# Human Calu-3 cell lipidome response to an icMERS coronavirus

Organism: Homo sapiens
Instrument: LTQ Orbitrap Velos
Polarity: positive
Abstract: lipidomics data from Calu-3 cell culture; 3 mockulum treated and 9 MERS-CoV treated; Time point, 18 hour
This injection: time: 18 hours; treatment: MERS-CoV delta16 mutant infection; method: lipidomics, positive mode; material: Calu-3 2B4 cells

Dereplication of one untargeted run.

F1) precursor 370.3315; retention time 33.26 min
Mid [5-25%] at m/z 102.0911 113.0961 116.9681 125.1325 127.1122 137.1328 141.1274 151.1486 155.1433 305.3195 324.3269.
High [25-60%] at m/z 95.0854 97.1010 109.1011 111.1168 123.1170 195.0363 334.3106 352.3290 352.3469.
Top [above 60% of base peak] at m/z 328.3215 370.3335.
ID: Likely formula C22H43NO3 ([M+H]+, ion C22H44NO3+). Confidence 0.90.
Peak assignments: 95.0854 C7H11+ | 97.1010 C7H13+ | 102.0911 C5H12NO+ | 109.1011 C8H13+ | 111.1168 C8H15+ | 113.0961 C7H13O+ | 123.1170 C9H15+ | 125.1325 C9H17+ | 127.1122 C8H15O+ | 137.1328 C10H17+ | 141.1274 C9H17O+ | 151.1486 C11H19+ | 155.1433 C10H19O+ | 324.3269 C21H42NO+ (loss of CH2O2) | 328.3215 C20H42NO2+ (loss of C2H2O) | 334.3106 C22H40NO+ (loss of 2 H2O) | 370.3335 precursor
Ranked candidates for C22H43NO3 [M+H]+: 2-acetamidoicosanoic acid, CCCCCCCCCCCCCCCCCCC(NC(C)=O)C(=O)O (0.19) | not listed (0.81)

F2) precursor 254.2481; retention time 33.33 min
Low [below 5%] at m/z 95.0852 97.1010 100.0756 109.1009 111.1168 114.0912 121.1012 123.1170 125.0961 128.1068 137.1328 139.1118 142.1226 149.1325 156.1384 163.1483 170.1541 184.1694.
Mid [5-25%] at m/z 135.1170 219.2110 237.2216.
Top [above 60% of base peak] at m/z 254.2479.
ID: Likely formula C16H31NO ([M+H]+, ion C16H32NO+). Likely class: Fatty Acyls. Confidence 0.91.
Peak assignments: 95.0852 C7H11+ | 97.1010 C7H13+ | 100.0756 C5H10NO+ | 109.1009 C8H13+ | 111.1168 C8H15+ | 114.0912 C6H12NO+ | 121.1012 C9H13+ | 123.1170 C9H15+ | 125.0961 C8H13O+ | 128.1068 C7H14NO+ | 135.1170 C10H15+ | 137.1328 C10H17+ | 139.1118 C9H15O+ | 142.1226 C8H16NO+ | 156.1384 C9H18NO+ (loss of C7H14) | 170.1541 C10H20NO+ (loss of C6H12) | 184.1694 C11H22NO+ (loss of C5H10) | 219.2110 C16H27+ (loss of H2O + NH3) | 237.2216 C16H29O+ (loss of NH3) | 254.2479 precursor

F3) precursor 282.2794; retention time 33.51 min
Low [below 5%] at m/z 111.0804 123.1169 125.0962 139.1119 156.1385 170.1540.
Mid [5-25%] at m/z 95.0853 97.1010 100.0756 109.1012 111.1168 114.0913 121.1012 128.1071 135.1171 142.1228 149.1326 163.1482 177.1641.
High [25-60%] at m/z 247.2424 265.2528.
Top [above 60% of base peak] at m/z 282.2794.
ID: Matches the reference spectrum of FA 18:1 amide: C18H35NO, ion [M+H]+.
Peak assignments: 95.0853 C7H11+ | 97.1010 C7H13+ | 100.0756 C5H10NO+ | 109.1012 C8H13+ | 111.0804 C7H11O+ | 111.1168 C8H15+ | 114.0913 C6H12NO+ | 121.1012 C9H13+ | 123.1169 C9H15+ | 125.0962 C8H13O+ | 128.1071 C7H14NO+ | 135.1171 C10H15+ | 139.1119 C9H15O+ | 142.1228 C8H16NO+ | 149.1326 C11H17+ | 156.1385 C9H18NO+ | 170.1540 C10H20NO+ | 247.2424 C18H31+ (loss of H2O + NH3) | 265.2528 C18H33O+ (loss of NH3) | 282.2794 precursor

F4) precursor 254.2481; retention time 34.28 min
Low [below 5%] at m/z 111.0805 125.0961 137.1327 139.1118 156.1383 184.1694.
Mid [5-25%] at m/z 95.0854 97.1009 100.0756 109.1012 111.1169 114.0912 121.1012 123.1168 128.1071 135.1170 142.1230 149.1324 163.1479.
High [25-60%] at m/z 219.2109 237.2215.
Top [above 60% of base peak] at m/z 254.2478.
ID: Likely formula C16H31NO ([M+H]+, ion C16H32NO+). Confidence 0.91.
Peak assignments: 95.0854 C7H11+ | 97.1009 C7H13+ | 100.0756 C5H10NO+ | 109.1012 C8H13+ | 111.0805 C7H11O+ | 111.1169 C8H15+ | 114.0912 C6H12NO+ | 121.1012 C9H13+ | 123.1168 C9H15+ | 125.0961 C8H13O+ | 128.1071 C7H14NO+ | 135.1170 C10H15+ | 137.1327 C10H17+ | 139.1118 C9H15O+ | 142.1230 C8H16NO+ | 156.1383 C9H18NO+ (loss of C7H14) | 184.1694 C11H22NO+ (loss of C5H10) | 219.2109 C16H27+ (loss of H2O + NH3) | 237.2215 C16H29O+ (loss of NH3) | 254.2478 precursor

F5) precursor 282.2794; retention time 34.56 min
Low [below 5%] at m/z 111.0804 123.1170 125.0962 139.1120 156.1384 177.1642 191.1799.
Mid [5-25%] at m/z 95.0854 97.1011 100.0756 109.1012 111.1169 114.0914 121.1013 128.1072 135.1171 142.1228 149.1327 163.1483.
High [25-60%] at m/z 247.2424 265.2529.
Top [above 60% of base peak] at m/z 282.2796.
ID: C18H35NO, seen as [M+H]+: FA 18:1 amide.
Peak assignments: 95.0854 C7H11+ | 97.1011 C7H13+ | 100.0756 C5H10NO+ | 109.1012 C8H13+ | 111.0804 C7H11O+ | 111.1169 C8H15+ | 114.0914 C6H12NO+ | 121.1013 C9H13+ | 123.1170 C9H15+ | 125.0962 C8H13O+ | 128.1072 C7H14NO+ | 135.1171 C10H15+ | 139.1120 C9H15O+ | 142.1228 C8H16NO+ | 149.1327 C11H17+ | 156.1384 C9H18NO+ | 247.2424 C18H31+ (loss of H2O + NH3) | 265.2529 C18H33O+ (loss of NH3) | 282.2796 precursor

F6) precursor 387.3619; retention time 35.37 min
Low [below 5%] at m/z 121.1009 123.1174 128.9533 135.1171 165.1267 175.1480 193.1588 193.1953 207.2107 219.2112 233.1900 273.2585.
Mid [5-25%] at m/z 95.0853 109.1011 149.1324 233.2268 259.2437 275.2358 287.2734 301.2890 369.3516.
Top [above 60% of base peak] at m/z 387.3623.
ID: Composition C27H47O+; not identified further. Confidence 1.00.
Peak assignments: 95.0853 C7H11+ | 109.1011 C8H13+ | 121.1009 C9H13+ | 123.1174 C9H15+ | 135.1171 C10H15+ | 149.1324 C11H17+ | 165.1267 C11H17O+ | 175.1480 C13H19+ | 193.1588 C13H21O+ | 193.1953 C14H25+ | 207.2107 C15H27+ | 219.2112 C16H27+ | 233.1900 C16H25O+ | 233.2268 C17H29+ | 273.2585 C20H33+ | 287.2734 C21H35+ | 301.2890 C22H37+ (loss of C5H10O) | 369.3516 C27H45+ (loss of H2O) | 387.3623 precursor

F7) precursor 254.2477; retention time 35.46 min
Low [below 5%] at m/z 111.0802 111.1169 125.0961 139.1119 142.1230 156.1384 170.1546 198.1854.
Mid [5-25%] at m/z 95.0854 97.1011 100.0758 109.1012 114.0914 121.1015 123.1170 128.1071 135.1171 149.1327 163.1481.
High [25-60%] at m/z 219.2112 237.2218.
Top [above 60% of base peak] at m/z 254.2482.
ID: Likely formula C16H31NO ([M+H]+, ion C16H32NO+). Confidence 0.91.
Peak assignments: 95.0854 C7H11+ | 97.1011 C7H13+ | 100.0758 C5H10NO+ | 109.1012 C8H13+ | 111.0802 C7H11O+ | 111.1169 C8H15+ | 114.0914 C6H12NO+ | 121.1015 C9H13+ | 123.1170 C9H15+ | 125.0961 C8H13O+ | 128.1071 C7H14NO+ | 135.1171 C10H15+ | 139.1119 C9H15O+ | 142.1230 C8H16NO+ | 156.1384 C9H18NO+ (loss of C7H14) | 170.1546 C10H20NO+ (loss of C6H12) | 198.1854 C12H24NO+ (loss of C4H8) | 219.2112 C16H27+ (loss of H2O + NH3) | 237.2218 C16H29O+ (loss of NH3) | 254.2482 precursor

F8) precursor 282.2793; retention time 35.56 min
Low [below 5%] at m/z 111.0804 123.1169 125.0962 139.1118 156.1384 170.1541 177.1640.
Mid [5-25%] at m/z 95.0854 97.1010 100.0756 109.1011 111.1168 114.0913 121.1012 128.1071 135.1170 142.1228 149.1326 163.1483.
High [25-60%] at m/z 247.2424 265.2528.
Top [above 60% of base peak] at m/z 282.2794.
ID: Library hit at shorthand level: FA 18:1 amide | C18H35NO | [M+H]+.
Peak assignments: 95.0854 C7H11+ | 97.1010 C7H13+ | 100.0756 C5H10NO+ | 109.1011 C8H13+ | 111.0804 C7H11O+ | 111.1168 C8H15+ | 114.0913 C6H12NO+ | 121.1012 C9H13+ | 123.1169 C9H15+ | 125.0962 C8H13O+ | 128.1071 C7H14NO+ | 135.1170 C10H15+ | 139.1118 C9H15O+ | 142.1228 C8H16NO+ | 149.1326 C11H17+ | 156.1384 C9H18NO+ | 170.1541 C10H20NO+ | 247.2424 C18H31+ (loss of H2O + NH3) | 265.2528 C18H33O+ (loss of NH3) | 282.2794 precursor

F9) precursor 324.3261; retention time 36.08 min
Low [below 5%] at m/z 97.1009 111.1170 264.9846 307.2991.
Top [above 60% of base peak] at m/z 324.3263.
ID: Composition C21H42NO+; not identified further. Confidence 0.97.
Peak assignments: 97.1009 C7H13+ | 111.1170 C8H15+ | 307.2991 C21H39O+ (loss of NH3) | 324.3263 precursor

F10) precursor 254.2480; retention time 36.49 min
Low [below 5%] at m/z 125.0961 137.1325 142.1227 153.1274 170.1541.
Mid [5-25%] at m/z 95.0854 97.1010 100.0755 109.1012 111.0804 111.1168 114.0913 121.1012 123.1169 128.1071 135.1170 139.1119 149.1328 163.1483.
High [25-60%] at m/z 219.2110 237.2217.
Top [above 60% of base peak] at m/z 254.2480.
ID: Likely formula C16H31NO ([M+H]+, ion C16H32NO+). Likely class: Fatty Acyls. Confidence 0.91.
Peak assignments: 95.0854 C7H11+ | 97.1010 C7H13+ | 100.0755 C5H10NO+ | 109.1012 C8H13+ | 111.0804 C7H11O+ | 111.1168 C8H15+ | 114.0913 C6H12NO+ | 121.1012 C9H13+ | 123.1169 C9H15+ | 125.0961 C8H13O+ | 128.1071 C7H14NO+ | 135.1170 C10H15+ | 137.1325 C10H17+ | 139.1119 C9H15O+ | 142.1227 C8H16NO+ | 153.1274 C10H17O+ | 170.1541 C10H20NO+ (loss of C6H12) | 219.2110 C16H27+ (loss of H2O + NH3) | 237.2217 C16H29O+ (loss of NH3) | 254.2480 precursor

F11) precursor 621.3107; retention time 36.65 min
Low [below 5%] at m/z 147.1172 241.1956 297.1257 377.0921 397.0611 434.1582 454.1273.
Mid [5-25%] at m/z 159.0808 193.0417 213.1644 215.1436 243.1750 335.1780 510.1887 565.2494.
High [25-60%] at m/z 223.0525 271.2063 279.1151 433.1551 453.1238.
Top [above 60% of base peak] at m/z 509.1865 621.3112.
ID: Likely formula C33H50O7P2 ([M+H]+, ion C33H51O7P2+). Confidence 0.96.
Peak assignments: 147.1172 C11H15+ | 159.0808 C11H11O+ | 213.1644 C16H21+ | 215.1436 C15H19O+ | 223.0525 C11H12O3P+ | 241.1956 C18H25+ | 243.1750 C17H23O+ | 271.2063 C19H27O+ | 279.1151 C15H20O3P+ | 297.1257 C15H22O4P+ | 335.1780 C19H28O3P+ | 377.0921 C15H23O7P2+ | 397.0611 C17H19O7P2+ | 433.1551 C19H31O7P2+ | 453.1238 C21H27O7P2+ | 509.1865 C25H35O7P2+ | 565.2494 C29H43O7P2+ (loss of C4H8) | 621.3112 precursor
Ranked candidates for C33H50O7P2 [M+H]+: CC(C)(C)c1ccc(OP2OCC3(CO2)COP(=O)(Oc2ccc(C(C)(C)C)cc2C(C)(C)C)OC3)c(C(C)(C)C)c1 (0.30) | CC(C)(C)c1ccc(OP2(=O)OCC3(CO2)COP(=O)(c2ccc(C(C)(C)C)cc2C(C)(C)C)OC3)c(C(C)(C)C)c1 (in silico) (0.04) | not listed (0.66)

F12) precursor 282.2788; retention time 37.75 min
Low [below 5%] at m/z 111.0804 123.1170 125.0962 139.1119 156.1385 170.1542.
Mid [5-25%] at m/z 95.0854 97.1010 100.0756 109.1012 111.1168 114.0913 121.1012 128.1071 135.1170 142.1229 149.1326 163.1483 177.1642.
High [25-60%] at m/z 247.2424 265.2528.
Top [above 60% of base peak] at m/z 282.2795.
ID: FA 18:1 amide, C18H35NO, [M+H]+ (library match).
Peak assignments: 95.0854 C7H11+ | 97.1010 C7H13+ | 100.0756 C5H10NO+ | 109.1012 C8H13+ | 111.0804 C7H11O+ | 111.1168 C8H15+ | 114.0913 C6H12NO+ | 121.1012 C9H13+ | 123.1170 C9H15+ | 125.0962 C8H13O+ | 128.1071 C7H14NO+ | 135.1170 C10H15+ | 139.1119 C9H15O+ | 142.1229 C8H16NO+ | 149.1326 C11H17+ | 156.1385 C9H18NO+ | 170.1542 C10H20NO+ | 247.2424 C18H31+ (loss of H2O + NH3) | 265.2528 C18H33O+ (loss of NH3) | 282.2795 precursor

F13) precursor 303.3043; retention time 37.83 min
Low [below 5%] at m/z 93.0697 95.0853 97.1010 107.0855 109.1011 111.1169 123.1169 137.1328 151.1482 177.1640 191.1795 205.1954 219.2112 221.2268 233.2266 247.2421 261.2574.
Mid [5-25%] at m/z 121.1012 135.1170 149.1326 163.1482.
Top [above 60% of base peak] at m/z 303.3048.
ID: Composition C22H39+; not identified further. Confidence 1.00.
Peak assignments: 93.0697 C7H9+ | 95.0853 C7H11+ | 97.1010 C7H13+ | 107.0855 C8H11+ | 109.1011 C8H13+ | 111.1169 C8H15+ | 121.1012 C9H13+ | 123.1169 C9H15+ | 135.1170 C10H15+ | 137.1328 C10H17+ | 149.1326 C11H17+ | 151.1482 C11H19+ | 163.1482 C12H19+ | 177.1640 C13H21+ | 191.1795 C14H23+ | 205.1954 C15H25+ (loss of C7H14) | 219.2112 C16H27+ (loss of C6H12) | 221.2268 C16H29+ (loss of C6H10) | 233.2266 C17H29+ (loss of C5H10) | 247.2421 C18H31+ (loss of C4H8) | 261.2574 C19H33+ (loss of C3H6) | 303.3048 precursor

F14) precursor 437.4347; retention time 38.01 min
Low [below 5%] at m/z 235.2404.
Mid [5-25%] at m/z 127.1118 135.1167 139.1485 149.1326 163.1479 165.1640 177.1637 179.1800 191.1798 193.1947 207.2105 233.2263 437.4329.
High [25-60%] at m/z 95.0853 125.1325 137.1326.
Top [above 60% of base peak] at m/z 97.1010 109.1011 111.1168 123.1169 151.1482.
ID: Composition C29H57O2+; not identified further. Confidence 0.96.
Peak assignments: 95.0853 C7H11+ | 97.1010 C7H13+ | 109.1011 C8H13+ | 111.1168 C8H15+ | 123.1169 C9H15+ | 125.1325 C9H17+ | 127.1118 C8H15O+ | 135.1167 C10H15+ | 137.1326 C10H17+ | 139.1485 C10H19+ | 149.1326 C11H17+ | 151.1482 C11H19+ | 163.1479 C12H19+ | 165.1640 C12H21+ | 177.1637 C13H21+ | 179.1800 C13H23+ | 191.1798 C14H23+ | 193.1947 C14H25+ | 207.2105 C15H27+ | 233.2263 C17H29+ | 437.4329 precursor

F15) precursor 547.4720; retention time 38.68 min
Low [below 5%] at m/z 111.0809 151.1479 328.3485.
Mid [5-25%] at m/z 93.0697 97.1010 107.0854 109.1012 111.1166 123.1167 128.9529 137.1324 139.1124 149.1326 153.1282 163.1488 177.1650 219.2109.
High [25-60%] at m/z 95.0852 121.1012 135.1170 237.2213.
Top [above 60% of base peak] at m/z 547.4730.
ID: Likely formula C35H64O5 ([M+H-H2O]+, ion C35H63O4+). Confidence 0.91.
Peak assignments: 93.0697 C7H9+ | 95.0852 C7H11+ | 97.1010 C7H13+ | 107.0854 C8H11+ | 109.1012 C8H13+ | 111.0809 C7H11O+ | 111.1166 C8H15+ | 121.1012 C9H13+ | 123.1167 C9H15+ | 135.1170 C10H15+ | 137.1324 C10H17+ | 139.1124 C9H15O+ | 149.1326 C11H17+ | 151.1479 C11H19+ | 153.1282 C10H17O+ | 163.1488 C12H19+ | 219.2109 C16H27+ | 237.2213 C16H29O+ | 547.4730 precursor

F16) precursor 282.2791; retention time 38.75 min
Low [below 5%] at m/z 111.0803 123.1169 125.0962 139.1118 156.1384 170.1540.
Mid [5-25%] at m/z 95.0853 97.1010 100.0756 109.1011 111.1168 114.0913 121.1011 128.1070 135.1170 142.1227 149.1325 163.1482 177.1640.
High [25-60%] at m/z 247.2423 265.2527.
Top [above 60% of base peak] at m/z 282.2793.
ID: [M+H]+ of FA 18:1 amide, C18H35NO; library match, given at the level the spectrum supports.
Peak assignments: 95.0853 C7H11+ | 97.1010 C7H13+ | 100.0756 C5H10NO+ | 109.1011 C8H13+ | 111.0803 C7H11O+ | 111.1168 C8H15+ | 114.0913 C6H12NO+ | 121.1011 C9H13+ | 123.1169 C9H15+ | 125.0962 C8H13O+ | 128.1070 C7H14NO+ | 135.1170 C10H15+ | 139.1118 C9H15O+ | 142.1227 C8H16NO+ | 149.1325 C11H17+ | 156.1384 C9H18NO+ | 170.1540 C10H20NO+ | 247.2423 C18H31+ (loss of H2O + NH3) | 265.2527 C18H33O+ (loss of NH3) | 282.2793 precursor

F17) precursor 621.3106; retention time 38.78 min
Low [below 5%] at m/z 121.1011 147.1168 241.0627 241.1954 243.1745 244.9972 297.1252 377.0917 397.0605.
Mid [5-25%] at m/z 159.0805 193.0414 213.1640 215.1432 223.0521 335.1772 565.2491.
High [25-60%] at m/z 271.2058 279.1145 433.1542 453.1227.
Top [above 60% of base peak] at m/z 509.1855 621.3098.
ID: Likely formula C33H50O7P2 ([M+H]+, ion C33H51O7P2+). Confidence 0.96.
Peak assignments: 147.1168 C11H15+ | 159.0805 C11H11O+ | 213.1640 C16H21+ | 215.1432 C15H19O+ | 223.0521 C11H12O3P+ | 241.1954 C18H25+ | 243.1745 C17H23O+ | 271.2058 C19H27O+ | 279.1145 C15H20O3P+ | 297.1252 C15H22O4P+ | 335.1772 C19H28O3P+ | 377.0917 C15H23O7P2+ | 397.0605 C17H19O7P2+ | 433.1542 C19H31O7P2+ | 453.1227 C21H27O7P2+ | 509.1855 C25H35O7P2+ | 565.2491 C29H43O7P2+ (loss of C4H8) | 621.3098 precursor
Ranked candidates for C33H50O7P2 [M+H]+: CC(C)(C)c1ccc(OP2OCC3(CO2)COP(=O)(Oc2ccc(C(C)(C)C)cc2C(C)(C)C)OC3)c(C(C)(C)C)c1 (0.30) | CC(C)(C)c1ccc(OP2(=O)OCC3(CO2)COP(=O)(c2ccc(C(C)(C)C)cc2C(C)(C)C)OC3)c(C(C)(C)C)c1 (in silico) (0.04) | not listed (0.66)

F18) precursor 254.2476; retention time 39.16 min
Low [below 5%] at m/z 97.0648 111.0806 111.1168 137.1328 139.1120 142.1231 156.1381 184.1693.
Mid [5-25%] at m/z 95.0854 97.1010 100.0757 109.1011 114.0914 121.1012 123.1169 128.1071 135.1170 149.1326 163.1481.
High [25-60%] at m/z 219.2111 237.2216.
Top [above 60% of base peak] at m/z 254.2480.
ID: Likely formula C16H31NO ([M+H]+, ion C16H32NO+). Confidence 0.91.
Peak assignments: 95.0854 C7H11+ | 97.0648 C6H9O+ | 97.1010 C7H13+ | 100.0757 C5H10NO+ | 109.1011 C8H13+ | 111.0806 C7H11O+ | 111.1168 C8H15+ | 114.0914 C6H12NO+ | 121.1012 C9H13+ | 123.1169 C9H15+ | 128.1071 C7H14NO+ | 135.1170 C10H15+ | 137.1328 C10H17+ | 139.1120 C9H15O+ | 142.1231 C8H16NO+ | 156.1381 C9H18NO+ (loss of C7H14) | 184.1693 C11H22NO+ (loss of C5H10) | 219.2111 C16H27+ (loss of H2O + NH3) | 237.2216 C16H29O+ (loss of NH3) | 254.2480 precursor

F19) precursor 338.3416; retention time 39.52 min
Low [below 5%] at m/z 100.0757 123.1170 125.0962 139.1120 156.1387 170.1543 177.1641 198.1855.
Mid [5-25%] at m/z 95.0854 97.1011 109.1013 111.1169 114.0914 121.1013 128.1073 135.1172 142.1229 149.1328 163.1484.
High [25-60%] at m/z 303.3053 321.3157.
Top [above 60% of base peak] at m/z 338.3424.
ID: FA 22:1 amide, C22H43NO, [M+H]+ (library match).
Peak assignments: 95.0854 C7H11+ | 97.1011 C7H13+ | 100.0757 C5H10NO+ | 109.1013 C8H13+ | 111.1169 C8H15+ | 114.0914 C6H12NO+ | 121.1013 C9H13+ | 123.1170 C9H15+ | 125.0962 C8H13O+ | 128.1073 C7H14NO+ | 135.1172 C10H15+ | 139.1120 C9H15O+ | 142.1229 C8H16NO+ | 149.1328 C11H17+ | 156.1387 C9H18NO+ | 163.1484 C12H19+ | 170.1543 C10H20NO+ | 177.1641 C13H21+ | 198.1855 C12H24NO+ | 303.3053 C22H39+ (loss of H2O + NH3) | 321.3157 C22H41O+ (loss of NH3) | 338.3424 precursor

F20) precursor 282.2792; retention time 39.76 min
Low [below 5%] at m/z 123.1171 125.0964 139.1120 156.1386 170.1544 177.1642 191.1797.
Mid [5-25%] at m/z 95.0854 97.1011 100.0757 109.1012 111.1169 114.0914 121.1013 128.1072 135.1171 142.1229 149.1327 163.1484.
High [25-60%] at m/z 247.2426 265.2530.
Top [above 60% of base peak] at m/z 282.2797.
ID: C18H35NO, seen as [M+H]+: FA 18:1 amide.
Peak assignments: 95.0854 C7H11+ | 97.1011 C7H13+ | 100.0757 C5H10NO+ | 109.1012 C8H13+ | 111.1169 C8H15+ | 114.0914 C6H12NO+ | 121.1013 C9H13+ | 123.1171 C9H15+ | 125.0964 C8H13O+ | 128.1072 C7H14NO+ | 135.1171 C10H15+ | 139.1120 C9H15O+ | 142.1229 C8H16NO+ | 149.1327 C11H17+ | 156.1386 C9H18NO+ | 170.1544 C10H20NO+ | 247.2426 C18H31+ (loss of H2O + NH3) | 265.2530 C18H33O+ (loss of NH3) | 282.2797 precursor

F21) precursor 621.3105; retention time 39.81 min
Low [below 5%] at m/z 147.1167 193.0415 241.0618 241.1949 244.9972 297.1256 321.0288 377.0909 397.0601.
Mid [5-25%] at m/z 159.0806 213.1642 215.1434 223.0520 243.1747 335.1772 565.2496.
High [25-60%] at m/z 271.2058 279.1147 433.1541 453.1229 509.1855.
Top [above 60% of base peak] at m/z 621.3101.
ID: Likely formula C33H50O7P2 ([M+H]+, ion C33H51O7P2+). Confidence 0.96.
Peak assignments: 147.1167 C11H15+ | 159.0806 C11H11O+ | 213.1642 C16H21+ | 215.1434 C15H19O+ | 223.0520 C11H12O3P+ | 241.1949 C18H25+ | 243.1747 C17H23O+ | 271.2058 C19H27O+ | 279.1147 C15H20O3P+ | 297.1256 C15H22O4P+ | 335.1772 C19H28O3P+ | 377.0909 C15H23O7P2+ | 397.0601 C17H19O7P2+ | 433.1541 C19H31O7P2+ | 453.1229 C21H27O7P2+ | 509.1855 C25H35O7P2+ | 565.2496 C29H43O7P2+ (loss of C4H8) | 621.3101 precursor
Ranked candidates for C33H50O7P2 [M+H]+: CC(C)(C)c1ccc(OP2OCC3(CO2)COP(=O)(Oc2ccc(C(C)(C)C)cc2C(C)(C)C)OC3)c(C(C)(C)C)c1 (0.30) | CC(C)(C)c1ccc(OP2(=O)OCC3(CO2)COP(=O)(c2ccc(C(C)(C)C)cc2C(C)(C)C)OC3)c(C(C)(C)C)c1 (in silico) (0.04) | not listed (0.66)

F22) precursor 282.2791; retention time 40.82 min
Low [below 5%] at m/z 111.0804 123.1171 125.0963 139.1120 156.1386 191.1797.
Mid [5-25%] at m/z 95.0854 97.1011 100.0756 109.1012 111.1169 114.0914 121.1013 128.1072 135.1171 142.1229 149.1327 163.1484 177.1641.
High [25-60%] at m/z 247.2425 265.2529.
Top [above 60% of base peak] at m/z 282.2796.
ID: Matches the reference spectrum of FA 18:1 amide: C18H35NO, ion [M+H]+.
Peak assignments: 95.0854 C7H11+ | 97.1011 C7H13+ | 100.0756 C5H10NO+ | 109.1012 C8H13+ | 111.0804 C7H11O+ | 111.1169 C8H15+ | 114.0914 C6H12NO+ | 121.1013 C9H13+ | 123.1171 C9H15+ | 125.0963 C8H13O+ | 128.1072 C7H14NO+ | 135.1171 C10H15+ | 139.1120 C9H15O+ | 142.1229 C8H16NO+ | 149.1327 C11H17+ | 156.1386 C9H18NO+ | 247.2425 C18H31+ (loss of H2O + NH3) | 265.2529 C18H33O+ (loss of NH3) | 282.2796 precursor

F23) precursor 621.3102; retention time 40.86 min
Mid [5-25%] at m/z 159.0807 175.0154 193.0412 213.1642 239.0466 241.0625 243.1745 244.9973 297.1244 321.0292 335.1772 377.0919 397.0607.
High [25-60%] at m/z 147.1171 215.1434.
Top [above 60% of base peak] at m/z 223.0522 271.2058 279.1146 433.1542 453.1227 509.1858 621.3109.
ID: Likely formula C33H50O7P2 ([M+H]+, ion C33H51O7P2+). Likely class: Benzene and substituted derivatives. Confidence 0.96.
Peak assignments: 147.1171 C11H15+ | 159.0807 C11H11O+ | 175.0154 C6H8O4P+ | 213.1642 C16H21+ | 215.1434 C15H19O+ | 223.0522 C11H12O3P+ | 239.0466 C11H12O4P+ | 241.0625 C11H14O4P+ | 243.1745 C17H23O+ | 244.9973 C5H11O7P2+ | 271.2058 C19H27O+ | 279.1146 C15H20O3P+ | 297.1244 C15H22O4P+ | 321.0292 C11H15O7P2+ | 335.1772 C19H28O3P+ | 377.0919 C15H23O7P2+ | 397.0607 C17H19O7P2+ | 433.1542 C19H31O7P2+ | 453.1227 C21H27O7P2+ | 509.1858 C25H35O7P2+ | 621.3109 precursor
Ranked candidates for C33H50O7P2 [M+H]+: CC(C)(C)c1ccc(OP2OCC3(CO2)COP(=O)(Oc2ccc(C(C)(C)C)cc2C(C)(C)C)OC3)c(C(C)(C)C)c1 (0.30) | CC(C)(C)c1ccc(OP2(=O)OCC3(CO2)COP(=O)(c2ccc(C(C)(C)C)cc2C(C)(C)C)OC3)c(C(C)(C)C)c1 (in silico) (0.04) | not listed (0.66)

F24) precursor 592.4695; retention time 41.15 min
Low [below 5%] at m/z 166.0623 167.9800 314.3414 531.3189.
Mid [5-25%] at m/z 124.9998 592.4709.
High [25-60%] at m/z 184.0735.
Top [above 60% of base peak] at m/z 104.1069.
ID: Lipid LPC O-24:1 (C32H66NO6P, [M+H]+); chains and positions are not fixed. Confidence 0.94.
Peak assignments: 104.1069 C5H14NO+ | 124.9998 C2H6O4P+ | 184.0735 C5H15NO4P+ | 592.4709 precursor

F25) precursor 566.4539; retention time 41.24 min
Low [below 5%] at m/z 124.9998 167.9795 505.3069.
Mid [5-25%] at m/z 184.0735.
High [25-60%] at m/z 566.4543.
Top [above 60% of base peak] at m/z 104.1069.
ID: Composition C30H65NO6P+; not identified further. Confidence 1.00.
Peak assignments: 104.1069 C5H14NO+ | 124.9998 C2H6O4P+ | 184.0735 C5H15NO4P+ | 566.4543 precursor
